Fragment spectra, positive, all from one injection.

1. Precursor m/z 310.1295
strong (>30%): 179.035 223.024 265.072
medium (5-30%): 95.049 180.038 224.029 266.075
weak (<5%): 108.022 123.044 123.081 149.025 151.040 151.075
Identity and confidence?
Likely formula C15H16O6 ([M+NH4]+, ion C15H20NO6+). It comes off at 244 s.
Peak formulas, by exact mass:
  265.072 = C13H13O6+ (loss of C2H7N)
  223.024 = C10H7O6+ (loss of C5H13N)
  179.035 = C9H7O4+
  95.049 = C6H7O+

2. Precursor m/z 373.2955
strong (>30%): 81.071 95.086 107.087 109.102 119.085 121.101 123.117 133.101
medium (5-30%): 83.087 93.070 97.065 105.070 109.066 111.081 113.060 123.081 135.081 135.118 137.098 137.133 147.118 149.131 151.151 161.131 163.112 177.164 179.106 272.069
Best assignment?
Likely formula C21H40O5 ([M+H]+, ion C21H41O5+). It comes off at 257 s.
Peak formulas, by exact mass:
  179.106 = C11H15O2+
  177.164 = C13H21+
  163.112 = C11H15O+
  147.118 = C11H15+
  137.133 = C10H17+
  135.118 = C10H15+
  135.081 = C9H11O+
  133.101 = C10H13+
  123.117 = C9H15+
  121.101 = C9H13+
  119.085 = C9H11+
  113.060 = C6H9O2+
  111.081 = C7H11O+
  109.102 = C8H13+
  109.066 = C7H9O+
  107.087 = C8H11+
  105.070 = C8H9+
  97.065 = C6H9O+
  95.086 = C7H11+
  93.070 = C7H9+
  83.087 = C6H11+
  81.071 = C6H9+

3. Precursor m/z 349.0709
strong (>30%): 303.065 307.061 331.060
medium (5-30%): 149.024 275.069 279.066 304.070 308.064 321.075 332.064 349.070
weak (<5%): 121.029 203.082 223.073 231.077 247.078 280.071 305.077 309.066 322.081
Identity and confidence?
Likely formula C20H12O6 ([M+H]+, ion C20H13O6+). It comes off at 259 s.
Peak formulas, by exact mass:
  349.070 = precursor
  331.060 = C20H11O5+ (loss of H2O)
  321.075 = C19H13O5+ (loss of CO)
  307.061 = C18H11O5+ (loss of C2H2O)
  303.065 = C19H11O4+ (loss of CH2O2)
  279.066 = C17H11O4+ (loss of C3H2O2)
  275.069 = C18H11O3+ (loss of C2H2O3)
  247.078 = C17H11O2+
  149.024 = C8H5O3+
Ranked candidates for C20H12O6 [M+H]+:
  Sphaerolone, O=C1C=C2OC3(O)CC(=O)c4c(O)cccc4C3=C2c2cccc(O)c21 (0.05)
  8-acetyl-1,6,11-trihydroxytetracene-5,12-dione, CC(=O)c1ccc2c(O)c3c(c(O)c2c1)C(=O)c1cccc(O)c1C3=O (0.03)
  O=C1C2=C3C(=O)c4c(O)cccc4C3(O)CC2C(=O)c2c(O)cccc21 (0.03)
  not listed (0.89)

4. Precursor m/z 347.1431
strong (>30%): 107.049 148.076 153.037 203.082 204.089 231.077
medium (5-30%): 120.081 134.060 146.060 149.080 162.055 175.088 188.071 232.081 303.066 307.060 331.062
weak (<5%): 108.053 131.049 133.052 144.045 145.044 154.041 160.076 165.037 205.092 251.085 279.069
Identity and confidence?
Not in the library, but it fragments like Fusaperazine E (CSC1C(=O)N(C)C(=Cc2ccc(OCC=C(C)C)cc2)C(=O)N1C) offset by -14.0157 = -CH2. 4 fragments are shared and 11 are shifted. Likely C18H22N2O3S, observed as [M+H]+. The formula is firmer than the structure. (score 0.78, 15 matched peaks). It comes off at 261 s.
Peak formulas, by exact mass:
  231.077 = C12H11N2O3+
  203.082 = C11H11N2O2+
  188.071 = C11H10NO2+
  175.088 = C10H11N2O+
  162.055 = C9H8NO2+
  160.076 = C10H10NO+
  153.037 = C8H9OS+
  148.076 = C9H10NO+
  146.060 = C9H8NO+
  145.044 = C5H9N2OS+
  134.060 = C8H8NO+
  107.049 = C7H7O+

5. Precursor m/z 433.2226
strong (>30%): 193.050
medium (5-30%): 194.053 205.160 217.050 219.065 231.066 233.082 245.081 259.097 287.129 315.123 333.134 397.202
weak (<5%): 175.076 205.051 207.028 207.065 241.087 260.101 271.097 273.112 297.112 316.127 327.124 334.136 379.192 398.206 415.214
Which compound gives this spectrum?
Likely formula C24H32O7 ([M+H]+, ion C24H33O7+). It comes off at 263 s.
Peak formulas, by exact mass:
  415.214 = C24H31O6+ (loss of H2O)
  397.202 = C24H29O5+ (loss of 2 H2O)
  379.192 = C24H27O4+ (loss of 3 H2O)
  333.134 = C18H21O6+
  315.123 = C18H19O5+
  287.129 = C17H19O4+
  271.097 = C16H15O4+
  259.097 = C15H15O4+
  245.081 = C14H13O4+
  233.082 = C13H13O4+
  231.066 = C13H11O4+
  219.065 = C12H11O4+
  217.050 = C12H9O4+
  205.160 = C14H21O+
  193.050 = C10H9O4+
  175.076 = C11H11O2+

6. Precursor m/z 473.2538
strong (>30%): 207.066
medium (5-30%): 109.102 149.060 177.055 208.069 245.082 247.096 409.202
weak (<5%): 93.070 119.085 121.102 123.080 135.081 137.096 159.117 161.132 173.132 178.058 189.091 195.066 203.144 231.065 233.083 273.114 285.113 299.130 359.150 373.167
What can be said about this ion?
Best ion formula, uncertain: C27H37O7+. It comes off at 265 s.
Peak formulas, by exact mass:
  409.202 = C25H29O5+ (loss of C2H8O2)
  285.113 = C17H17O4+
  273.114 = C16H17O4+
  247.096 = C14H15O4+
  245.082 = C14H13O4+
  207.066 = C11H11O4+
  195.066 = C10H11O4+
  177.055 = C10H9O3+
  149.060 = C9H9O2+
  137.096 = C9H13O+
  109.102 = C8H13+

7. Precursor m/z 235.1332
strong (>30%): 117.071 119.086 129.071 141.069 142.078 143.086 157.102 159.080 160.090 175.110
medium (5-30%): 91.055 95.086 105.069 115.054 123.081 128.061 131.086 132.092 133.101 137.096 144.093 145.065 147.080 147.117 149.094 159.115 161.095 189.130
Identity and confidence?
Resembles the [M+H]+ spectrum of Azuleno[6,5-b]furan-2,6(3H,4H)-dione, 3a,7,7a,8,9,9a-hexahydro-5,8-dimethyl-3-methylene-, (3aR,7aS,8S,9aR)- (C=C1C(=O)OC2CC(C)=C3CC(=O)C(C)C3CC12, m/z 247.1329); the precursor differs by -C. (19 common, 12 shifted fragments) So [M+H]+ of C14H18O3. The link is tentative. It comes off at 270 s.
Peak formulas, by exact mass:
  161.095 = C11H13O+ (loss of C3H6O2)
  159.080 = C11H11O+ (loss of C3H8O2)
  157.102 = C12H13+ (loss of C2H6O3)
  147.117 = C11H15+ (loss of C3H4O3)
  147.080 = C10H11O+ (loss of C4H8O2)
  145.065 = C10H9O+ (loss of C4H10O2)
  143.086 = C11H11+ (loss of C3H8O3)
  133.101 = C10H13+
  131.086 = C10H11+
  129.071 = C10H9+
  119.086 = C9H11+
  117.071 = C9H9+
  115.054 = C9H7+
  105.069 = C8H9+
  91.055 = C7H7+

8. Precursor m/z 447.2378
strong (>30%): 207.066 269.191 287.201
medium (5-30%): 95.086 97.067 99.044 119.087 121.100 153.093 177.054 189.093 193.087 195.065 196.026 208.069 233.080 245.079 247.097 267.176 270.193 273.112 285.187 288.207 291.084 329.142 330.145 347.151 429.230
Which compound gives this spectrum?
Best ion formula, uncertain: C25H35O7+. It comes off at 271 s.
Peak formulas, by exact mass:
  429.230 = C25H33O6+ (loss of H2O)
  347.151 = C19H23O6+
  329.142 = C19H21O5+
  287.201 = C19H27O2+
  285.187 = C19H25O2+
  273.112 = C16H17O4+
  269.191 = C19H25O+
  267.176 = C19H23O+
  247.097 = C14H15O4+
  233.080 = C13H13O4+
  207.066 = C11H11O4+
  195.065 = C10H11O4+
  193.087 = C11H13O3+
  189.093 = C12H13O2+
  177.054 = C10H9O3+
  153.093 = C9H13O2+
  121.100 = C9H13+
  119.087 = C9H11+
  99.044 = C5H7O2+
  95.086 = C7H11+

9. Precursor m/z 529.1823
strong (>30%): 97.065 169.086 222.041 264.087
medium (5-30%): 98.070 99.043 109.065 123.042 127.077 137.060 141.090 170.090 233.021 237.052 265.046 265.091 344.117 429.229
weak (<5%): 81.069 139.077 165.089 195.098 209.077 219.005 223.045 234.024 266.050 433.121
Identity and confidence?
Unknown. It comes off at 282 s.

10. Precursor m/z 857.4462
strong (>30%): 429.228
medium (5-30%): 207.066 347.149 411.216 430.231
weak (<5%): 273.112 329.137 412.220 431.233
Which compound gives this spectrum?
Unassigned. It comes off at 283 s.

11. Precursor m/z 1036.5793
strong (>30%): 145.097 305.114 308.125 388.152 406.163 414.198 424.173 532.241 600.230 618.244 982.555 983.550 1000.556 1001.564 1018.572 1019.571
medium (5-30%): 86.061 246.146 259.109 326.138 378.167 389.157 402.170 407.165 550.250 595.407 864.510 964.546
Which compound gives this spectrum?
Likely formula C50H81N7O16 ([M+H]+, ion C50H82N7O16+). Class: Carboxylic acids and derivatives. It comes off at 287 s.
Peak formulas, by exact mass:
  1018.572 = C50H80N7O15+ (loss of H2O)
  1000.556 = C50H78N7O14+ (loss of 2 H2O)
  983.550 = C47H79N6O16+ (loss of C3H3N)
  982.555 = C50H76N7O13+ (loss of 3 H2O)
  259.109 = C14H15N2O3+
  145.097 = C6H13N2O2+
  86.061 = C4H8NO+
Ranked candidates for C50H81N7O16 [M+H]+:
  CCCCCCCCCCCCCCCC(=O)NC1CC(O)C(O)N=C(O)C2C(O)C(C)CN2C(=O)C(C(C)O)N=C(O)C(C(O)C(O)c2ccc(O)cc2)N=C(O)C2CC(O)CN2C(=O)C(C(C)O)N=C1O (0.31)
  CCC(C)CC(C)CCCCCCCCC(=O)NC1CC(O)C(O)NC(=O)C2C(O)C(C)CN2C(=O)C(C(C)O)NC(=O)C(C(O)C(O)c2ccc(O)cc2)NC(=O)C2CC(O)CN2C(=O)C(C(C)O)NC1=O (in silico) (0.07)
  not listed (0.62)

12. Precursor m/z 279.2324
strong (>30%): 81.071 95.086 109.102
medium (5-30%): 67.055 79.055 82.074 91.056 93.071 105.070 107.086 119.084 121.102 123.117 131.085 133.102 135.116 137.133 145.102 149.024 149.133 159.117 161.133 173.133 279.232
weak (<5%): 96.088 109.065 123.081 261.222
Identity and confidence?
FA 18:3, C18H30O2, [M+H]+ (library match). It comes off at 296 s.
Peak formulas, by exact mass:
  279.232 = precursor
  261.222 = C18H29O+ (loss of H2O)
  161.133 = C12H17+
  149.133 = C11H17+
  145.102 = C11H13+
  137.133 = C10H17+
  135.116 = C10H15+
  133.102 = C10H13+
  131.085 = C10H11+
  123.117 = C9H15+
  121.102 = C9H13+
  109.102 = C8H13+
  109.065 = C7H9O+
  107.086 = C8H11+
  105.070 = C8H9+
  95.086 = C7H11+
  93.071 = C7H9+
  81.071 = C6H9+
  79.055 = C6H7+
  67.055 = C5H7+

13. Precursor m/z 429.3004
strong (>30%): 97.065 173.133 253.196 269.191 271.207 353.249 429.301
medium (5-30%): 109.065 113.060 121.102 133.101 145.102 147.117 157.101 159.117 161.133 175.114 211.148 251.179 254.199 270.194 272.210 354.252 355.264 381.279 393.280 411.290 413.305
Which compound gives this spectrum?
Best ion formula, uncertain: C27H41O4+. Class: Steroids and steroid derivatives. It comes off at 298 s.
Peak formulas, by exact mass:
  429.301 = precursor
  411.290 = C27H39O3+ (loss of H2O)
  393.280 = C27H37O2+ (loss of 2 H2O)
  381.279 = C26H37O2+ (loss of CH4O2)
  355.264 = C24H35O2+ (loss of C3H6O2)
  353.249 = C24H33O2+ (loss of C3H8O2)
  271.207 = C19H27O+
  269.191 = C19H25O+
  253.196 = C19H25+
  251.179 = C19H23+
  211.148 = C16H19+
  175.114 = C12H15O+
  173.133 = C13H17+
  161.133 = C12H17+
  159.117 = C12H15+
  157.101 = C12H13+
  147.117 = C11H15+
  145.102 = C11H13+
  133.101 = C10H13+
  121.102 = C9H13+
  113.060 = C6H9O2+
  109.065 = C7H9O+
  97.065 = C6H9O+

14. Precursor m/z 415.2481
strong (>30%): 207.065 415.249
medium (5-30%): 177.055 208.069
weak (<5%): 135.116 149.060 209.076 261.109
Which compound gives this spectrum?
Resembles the [M+H-H2O]+ spectrum of Myrothecisin D (CC1CCC2C(=CCC(O)C2(C)C)C1(C)Cc1c(O)cc(CO)c(C=O)c1O, m/z 371.2217); the precursor differs by +C2H4O. (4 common, 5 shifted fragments) Ion formula C25H35O5+. Treat the relationship as a lead only. It comes off at 302 s.
Peak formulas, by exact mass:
  415.249 = precursor
  207.065 = C11H11O4+
  135.116 = C10H15+

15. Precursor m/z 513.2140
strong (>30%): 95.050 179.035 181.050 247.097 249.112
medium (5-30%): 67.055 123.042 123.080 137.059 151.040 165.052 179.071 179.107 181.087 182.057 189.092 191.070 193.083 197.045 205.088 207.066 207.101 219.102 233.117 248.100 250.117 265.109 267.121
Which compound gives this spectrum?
The ion is C28H33O9+. It comes off at 302 s.
Peak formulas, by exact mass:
  267.121 = C14H19O5+
  265.109 = C14H17O5+
  249.112 = C14H17O4+
  247.097 = C14H15O4+
  233.117 = C14H17O3+
  219.102 = C13H15O3+
  207.101 = C12H15O3+
  207.066 = C11H11O4+
  205.088 = C12H13O3+
  197.045 = C9H9O5+
  191.070 = C11H11O3+
  189.092 = C12H13O2+
  181.087 = C10H13O3+
  181.050 = C9H9O4+
  179.107 = C11H15O2+
  179.071 = C10H11O3+
  179.035 = C9H7O4+
  151.040 = C8H7O3+
  95.050 = C6H7O+
  67.055 = C5H7+
Ranked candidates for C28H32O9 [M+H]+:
  Bisvertinolone, CC=CC=CC(=O)C1=C(O)C2(C)C3C(C(=O)C=CC=CC)=C(O)C(C)=C(O)C3(C)OC2(O)C(C)(O)C1=O (0.29)
  not listed (0.71)

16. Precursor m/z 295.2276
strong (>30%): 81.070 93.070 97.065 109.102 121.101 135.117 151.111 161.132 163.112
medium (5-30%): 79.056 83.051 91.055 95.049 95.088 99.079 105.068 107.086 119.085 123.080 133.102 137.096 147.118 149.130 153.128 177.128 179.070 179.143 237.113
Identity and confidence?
Likely formula C18H30O3 ([M+H]+, ion C18H31O3+). It comes off at 312 s.
Peak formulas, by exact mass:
  179.143 = C12H19O+
  177.128 = C12H17O+
  163.112 = C11H15O+
  161.132 = C12H17+
  153.128 = C10H17O+
  151.111 = C10H15O+
  147.118 = C11H15+
  137.096 = C9H13O+
  135.117 = C10H15+
  133.102 = C10H13+
  121.101 = C9H13+
  119.085 = C9H11+
  109.102 = C8H13+
  107.086 = C8H11+
  97.065 = C6H9O+
  95.049 = C6H7O+
  93.070 = C7H9+
  91.055 = C7H7+
  81.070 = C6H9+

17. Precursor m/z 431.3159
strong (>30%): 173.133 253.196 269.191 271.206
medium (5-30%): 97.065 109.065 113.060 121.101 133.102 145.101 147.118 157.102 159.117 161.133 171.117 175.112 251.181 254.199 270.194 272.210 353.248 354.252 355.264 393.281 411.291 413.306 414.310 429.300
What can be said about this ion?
The ion is C27H43O4+. It comes off at 312 s.
Peak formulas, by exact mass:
  413.306 = C27H41O3+ (loss of H2O)
  355.264 = C24H35O2+ (loss of C3H8O2)
  353.248 = C24H33O2+ (loss of C3H10O2)
  271.206 = C19H27O+
  269.191 = C19H25O+
  253.196 = C19H25+
  175.112 = C12H15O+
  173.133 = C13H17+
  171.117 = C13H15+
  161.133 = C12H17+
  159.117 = C12H15+
  157.102 = C12H13+
  147.118 = C11H15+
  145.101 = C11H13+
  133.102 = C10H13+
  121.101 = C9H13+
  113.060 = C6H9O2+
  109.065 = C7H9O+
  97.065 = C6H9O+

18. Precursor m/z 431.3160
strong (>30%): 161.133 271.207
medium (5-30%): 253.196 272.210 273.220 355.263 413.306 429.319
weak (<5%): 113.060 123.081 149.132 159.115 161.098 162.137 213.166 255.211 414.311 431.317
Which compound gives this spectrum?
The ion is C27H43O4+. Class: Steroids and steroid derivatives. It comes off at 332 s.
Peak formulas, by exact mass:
  431.317 = precursor
  413.306 = C27H41O3+ (loss of H2O)
  355.263 = C24H35O2+ (loss of C3H8O2)
  271.207 = C19H27O+
  253.196 = C19H25+
  161.133 = C12H17+

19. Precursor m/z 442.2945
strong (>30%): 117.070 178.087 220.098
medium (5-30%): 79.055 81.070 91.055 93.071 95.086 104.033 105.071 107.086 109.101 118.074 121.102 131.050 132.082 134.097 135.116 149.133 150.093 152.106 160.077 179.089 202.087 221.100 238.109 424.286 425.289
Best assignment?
Best ion formula, uncertain: C27H40NO4+. It comes off at 340 s.
Peak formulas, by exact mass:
  424.286 = C27H38NO3+ (loss of H2O)
  238.109 = C12H16NO4+
  220.098 = C12H14NO3+
  202.087 = C12H12NO2+
  178.087 = C10H12NO2+
  160.077 = C10H10NO+
  152.106 = C9H14NO+
  150.093 = C9H12NO+
  149.133 = C11H17+
  135.116 = C10H15+
  134.097 = C9H12N+
  132.082 = C9H10N+
  131.050 = C9H7O+
  121.102 = C9H13+
  117.070 = C9H9+
  109.101 = C8H13+
  107.086 = C8H11+
  105.071 = C8H9+
  104.033 = C3H6NO3+
  95.086 = C7H11+
  93.071 = C7H9+
  91.055 = C7H7+
  81.070 = C6H9+
  79.055 = C6H7+

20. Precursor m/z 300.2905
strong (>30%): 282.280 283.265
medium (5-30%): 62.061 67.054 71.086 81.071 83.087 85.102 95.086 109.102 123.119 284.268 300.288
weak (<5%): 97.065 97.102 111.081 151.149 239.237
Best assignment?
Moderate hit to Palmitoylethanolamide, CCCCCCCCCCCCCCCC(=O)NCCO; C18H37NO2 as [M+H]+. The formula is firmer than the structure. Shorthand NAE 16:0. Chain isomers are possible. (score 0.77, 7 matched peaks). It comes off at 341 s.
Peak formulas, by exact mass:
  300.288 = precursor
  283.265 = C18H35O2+ (loss of NH3)
  282.280 = C18H36NO+ (loss of H2O)
  97.102 = C7H13+
  85.102 = C6H13+
  71.086 = C5H11+
  62.061 = C2H8NO+

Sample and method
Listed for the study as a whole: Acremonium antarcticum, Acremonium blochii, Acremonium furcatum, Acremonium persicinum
Instrument: impact HD
Preparation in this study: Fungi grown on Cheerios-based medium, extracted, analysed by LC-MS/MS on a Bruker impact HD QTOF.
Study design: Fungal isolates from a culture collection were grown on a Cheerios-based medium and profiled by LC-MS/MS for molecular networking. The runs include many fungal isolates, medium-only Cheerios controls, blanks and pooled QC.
Sample metadata: medium: Cheerios-based medium; method: LC-MS/MS, Bruker impact HD
Dataset: Metabolomic fungi samples grown on a Cheerios-based medium
